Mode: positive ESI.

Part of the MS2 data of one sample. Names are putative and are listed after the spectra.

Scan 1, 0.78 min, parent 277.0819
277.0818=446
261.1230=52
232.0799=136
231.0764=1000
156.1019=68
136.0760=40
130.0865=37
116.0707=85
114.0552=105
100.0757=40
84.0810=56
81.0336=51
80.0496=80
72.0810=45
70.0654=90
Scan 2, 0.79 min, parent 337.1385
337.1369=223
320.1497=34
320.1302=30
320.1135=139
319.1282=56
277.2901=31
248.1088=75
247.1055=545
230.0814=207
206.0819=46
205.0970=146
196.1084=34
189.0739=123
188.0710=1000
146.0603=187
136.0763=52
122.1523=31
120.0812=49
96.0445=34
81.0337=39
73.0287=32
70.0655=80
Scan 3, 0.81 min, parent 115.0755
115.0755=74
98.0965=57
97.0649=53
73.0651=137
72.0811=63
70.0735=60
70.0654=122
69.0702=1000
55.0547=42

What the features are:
1 (277.0819): Ion C13H13N2O5+; neutral C13H12N2O5, RDBE 9; structure open.
Peak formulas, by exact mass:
70.0654 C4H8N+
80.0496 C5H6N+ (loss of C8H7NO5)
81.0336 C5H5O+ (loss of C8H8N2O4)
114.0552 C5H8NO2+ (loss of C8H5NO3)
136.0760 C8H10NO+ (loss of C5H3NO4)
231.0764 C12H11N2O3+ (loss of CH2O2)
277.0818 precursor
2 (337.1385): Ion C16H21N2O6+, likely [M+H]+ of C16H20N2O6; structure open.
Structure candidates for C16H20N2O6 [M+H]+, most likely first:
NC(Cc1cn(C2OC(CO)C(O)C2O)c2ccccc12)C(=O)O (in silico): 0.15
NC(Cc1cn(C2OCC(O)C(O)C2O)c2ccccc12)C(=O)O: 0.07
other: 0.78
Peak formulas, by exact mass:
70.0655 C4H8N+
120.0812 C8H10N+
136.0763 C8H10NO+
146.0603 C9H8NO+ (loss of C7H13NO5)
188.0710 C11H10NO2+ (loss of C5H11NO4)
205.0970 C11H13N2O2+ (loss of C5H8O4)
206.0819 C11H12NO3+ (loss of C5H9NO3)
230.0814 C13H12NO3+ (loss of C3H9NO3)
319.1282 C16H19N2O5+ (loss of H2O)
320.1135 C16H18NO6+ (loss of NH3)
337.1369 precursor
3 (115.0755): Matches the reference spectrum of Gamma-Caprolactone. Formula C6H10O2, ion [M+H]+, structure CCC1CCC(=O)O1. Compound class: Organoheterocyclic compounds > Lactones.
Peak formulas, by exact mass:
55.0547 C4H7+ (loss of C2H4O2)
69.0702 C5H9+ (loss of CH2O2)
73.0651 C4H9O+ (loss of C2H2O)
97.0649 C6H9O+ (loss of H2O)
115.0755 precursor
